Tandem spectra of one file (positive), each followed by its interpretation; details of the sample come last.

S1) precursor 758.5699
758.5685:100[C42H81NO8P+ precursor] 184.0721:31[C9H12O4+•] 750.6717:16 750.5551:10 579.5311:8 721.6266:8 721.4804:5 721.5386:1 694.5414:1[C37H77NO8P+ (C5H4 lost)] 580.5338:1
-> Level 3: PC 34:2 | C42H80NO8P | [M+H]+. Retention time: 9.5 min.

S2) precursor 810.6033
810.6014:100[C46H85NO8P+ precursor] 782.5687:32[C44H81NO8P+ (C2H4 lost)] 184.0731:25[C5H15NO4P+] 617.5895:2 617.1791:1
-> Lipid: PC 38:4 (C46H84NO8P, [M+H]+). Retention time: 11.4 min.

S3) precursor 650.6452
632.6352:100[C42H82NO2+ (H2O lost)] 264.2690:42[C18H34N+] 650.6451:21[C42H84NO3+ precursor] 614.6236:9[C42H80NO+ (2 H2O lost)] 282.2792:6[C18H36NO+] 252.2683:3 602.6238:2
-> Lipid: Cer 18:1;O2/24:0 (C42H83NO3, [M+H]+). Retention time: 9.0 min.

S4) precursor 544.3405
544.3373:100[C28H51NO7P+ precursor] 184.0728:47[C5H15NO4P+] 526.3285:31[C28H49NO6P+ (H2O lost)] 104.1076:11[C5H14NO+] 124.9996:4[C2H6O4P+] 542.5999:3 86.0975:2 258.1094:2 542.3199:1
-> Lipid: LPC 20:4 (C28H50NO7P, [M+H]+). Retention time: 1.4 min.

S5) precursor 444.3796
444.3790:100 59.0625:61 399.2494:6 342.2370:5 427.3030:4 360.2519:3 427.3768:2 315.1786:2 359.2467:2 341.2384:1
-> No annotation. Retention time: 3.4 min.

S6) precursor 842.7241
842.7227:100[C53H96NO6+ precursor] 810.5987:79 575.5034:30[C37H67O4+] 184.0729:13 569.4536:7[C37H61O4+] 545.4545:5[C35H61O4+] 825.6941:5[C53H93O6+ (NH3 lost)] 478.3885:5[C29H52NO4+] 521.4560:4[C33H61O4+] 543.4453:3
-> [M+NH4]+ of TG 50:5, C53H92O6 (rule-based lipid annotation). Retention time: 10.0 min.

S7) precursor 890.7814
890.7802:100[C55H104NO7+ precursor] 855.7432:88[C55H99O6+ (H2O + NH3 lost)] 601.5181:46[C39H69O4+] 573.4885:35[C37H65O4+] 575.5035:20[C37H67O4+] 577.5193:18[C37H69O4+] 599.5023:17 886.7456:16 873.7533:12[C55H101O7+ (NH3 lost)] 591.4947:9
-> C55H104NO7+; most likely C55H100O7 as [M+NH4]+. No structure assigned. Class: Glycerolipids. Retention time: 9.3 min.

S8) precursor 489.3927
489.3932:100[C31H53O4+ precursor] 429.3725:75[C29H49O2+ (C2H4O2 lost)] 177.0906:17[C11H13O2+] 165.0903:5[C10H13O2+] 131.0851:5[C10H11+] 149.0959:4[C10H13O+] 137.0961:4[C9H13O+] 401.3772:4[C28H49O+ (C3H4O3 lost)] 233.1532:4[C15H21O2+] 191.1428:4[C13H19O+]
-> Composition C31H53O4+; not identified further. Retention time: 5.8 min.

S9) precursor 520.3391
520.3383:100[C26H51NO7P+ precursor] 184.0734:36[C5H15NO4P+] 502.3292:13[C26H49NO6P+ (H2O lost)] 104.1078:7[C5H14NO+] 124.9993:2[C2H6O4P+] 518.6798:1 337.2739:1 86.0973:1 258.1099:1
-> [M+H]+ of LPC 18:2, C26H50NO7P (rule-based lipid annotation). Retention time: 1.5 min.

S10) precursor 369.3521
369.3520:100[C27H45+ precursor] 161.1325:16[C12H17+] 147.1168:14[C11H15+] 135.1167:8[C10H15+] 175.1480:7[C13H19+ (C14H26 lost)] 149.1323:6[C11H17+] 215.1790:5[C16H23+ (C11H22 lost)] 243.2107:5[C18H27+ (C9H18 lost)] 133.1014:4[C10H13+] 259.2423:4[C19H31+ (C8H14 lost)]
-> Composition C27H45+; not identified further. Class: Steroids and steroid derivatives. Retention time: 11.0 min.

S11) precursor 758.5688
758.5739:100[C42H81NO8P+ precursor] 669.5427:26[C36H78O8P+ (C6H3N lost)] 184.0729:19[C5H15NO4P+] 339.2902:6[C21H39O3+] 617.5872:4[C41H77O3+ (CH4NO5P lost)] 420.3229:3[C22H47NO4P+] 367.3207:2[C23H43O3+] 664.5883:1[C41H78NO5+ (CH3O3P lost)] 629.5543:1[C41H73O4+ (CH8NO4P lost)] 313.2745:1
-> Level 3: PC 34:2 | C42H80NO8P | [M+H]+. Only the total of carbons and double bonds is known. Retention time: 8.3 min.

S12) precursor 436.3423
149.0227:100[C8H5O3+] 436.3425:93[C26H46NO4+ precursor] 391.2841:79[C24H39O4+ (C2H7N lost)] 167.0330:20[C8H7O4+] 279.1575:16 261.1490:6 71.0874:3 113.1330:3 191.0702:2 121.0262:2
-> C26H46NO4+; most likely C26H42O4 as [M+NH4]+. No structure assigned. Class: Benzene and substituted derivatives. Retention time: 3.5 min.

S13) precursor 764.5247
764.5276:100[C43H75NO8P+ precursor] 623.5027:83[C41H67O4+ (C2H8NO4P lost)] 579.5342:52[C37H71O4+ (C6H4NO4P lost)] 762.5811:28 761.5777:4 184.0735:3
-> [M+H]+ of PE 38:6, C43H74NO8P (rule-based lipid annotation). Retention time: 6.3 min.

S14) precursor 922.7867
922.7838:100[C59H104NO6+ precursor] 601.5178:87[C39H69O4+] 575.5035:34[C37H67O4+] 623.5036:30[C41H67O4+] 905.7611:29[C59H101O6+ (NH3 lost)] 625.5196:25[C41H69O4+] 599.5027:7[C39H67O4+] 339.2901:6[C21H39O3+] 287.2378:6[C20H31O+] 651.5353:5[C43H71O4+]
-> triacylglycerol; TG 56:7; C59H100O6; [M+NH4]+. Only the total of carbons and double bonds is known. Retention time: 10.3 min.

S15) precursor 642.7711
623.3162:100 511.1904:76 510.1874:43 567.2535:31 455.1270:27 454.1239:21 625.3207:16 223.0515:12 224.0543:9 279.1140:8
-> Unknown. Retention time: 4.7 min.

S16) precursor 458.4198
458.4214:100[C27H56NO4+ precursor] 174.1490:15[C9H20NO2+] 325.3103:14[C21H41O2+ (C6H15NO2 lost)] 156.1404:6 440.4086:2[C27H54NO3+ (H2O lost)] 138.1253:2 116.1087:2
-> C27H56NO4+; most likely C27H55NO4 as [M+H]+. No structure assigned. Class: Fatty Acyls. Retention time: 5.3 min.
Structure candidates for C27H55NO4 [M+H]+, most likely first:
CCCCCCCCCCCCCCCCCC(=O)OC(C)CN(CC(C)O)CC(C)O (in silico): 0.10
something else: 0.90

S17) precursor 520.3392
520.3378:100[C26H51NO7P+ precursor] 184.0729:75[C5H15NO4P+] 502.3289:44[C26H49NO6P+ (H2O lost)] 104.1076:14[C5H14NO+] 124.9998:6[C2H6O4P+] 518.6793:5 337.2734:4[C21H37O3+ (C5H14NO4P lost)] 86.0976:4 258.1098:3 443.2549:2
-> [M+H]+ of LPC 18:2, C26H50NO7P (rule-based lipid annotation). Retention time: 1.3 min.

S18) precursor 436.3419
436.3417:100[C26H46NO4+ precursor] 149.0229:83[C8H5O3+] 391.2846:82[C24H39O4+ (C2H7N lost)] 167.0323:17 279.1568:12 88.1126:5 419.3144:5[C26H43O4+ (NH3 lost)] 102.1282:4 71.0872:3 419.3400:3
-> C26H46NO4+; most likely C26H42O4 as [M+NH4]+. No structure assigned. Class: Benzene and substituted derivatives. Retention time: 11.7 min.

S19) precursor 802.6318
802.6354:100[C45H89NO8P+ precursor] 184.0733:17[C5H15NO4P+] 640.6252:11[C40H82NO4+ (C5H7O4P lost)] 773.6487:8 622.6149:5[C40H80NO3+ (C5H9O5P lost)] 759.5353:1 800.0658:1 604.6034:1
-> Level 3: PC 37:1 | C45H88NO8P | [M+H]+. Retention time: 7.7 min.

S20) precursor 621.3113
621.3110:100[C33H51O7P2+ precursor] 509.1854:27[C25H35O7P2+ (C8H16 lost)] 565.2479:18[C29H43O7P2+ (C4H8 lost)] 453.1224:8[C21H27O7P2+ (C12H24 lost)] 279.1142:5[C15H20O3P+] 223.0514:5[C11H12O3P+] 335.1772:5[C19H28O3P+] 271.2055:3[C19H27O+] 433.1534:2[C19H31O7P2+ (C14H20 lost)] 397.0600:1[C17H19O7P2+]
-> C33H51O7P2+; most likely C33H50O7P2 as [M+H]+. No structure assigned. Class: Benzene and substituted derivatives. Retention time: 4.9 min.
Structure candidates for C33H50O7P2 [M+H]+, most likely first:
CC(C)(C)c1ccc(OP2OCC3(CO2)COP(=O)(Oc2ccc(C(C)(C)C)cc2C(C)(C)C)OC3)c(C(C)(C)C)c1: 0.30
CC(C)(C)c1ccc(OP2(=O)OCC3(CO2)COP(=O)(c2ccc(C(C)(C)C)cc2C(C)(C)C)OC3)c(C(C)(C)C)c1 (in silico): 0.04
something else: 0.66

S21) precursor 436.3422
149.0228:100[C8H5O3+] 436.3418:92[C26H46NO4+ precursor] 391.2838:80[C24H39O4+ (C2H7N lost)] 167.0340:19[C8H7O4+] 279.1600:14[C16H23O4+ (C10H23N lost)] 433.3320:8 417.1614:5 71.0871:4 261.1472:4 113.1347:3
-> C26H46NO4+; most likely C26H42O4 as [M+NH4]+. No structure assigned. Class: Benzene and substituted derivatives. Retention time: 5.2 min.

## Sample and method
Source: Mus musculus
Time: 10 months
Material: plasma
Treatment: maternal Western high-fat diet, no BPA
Dataset: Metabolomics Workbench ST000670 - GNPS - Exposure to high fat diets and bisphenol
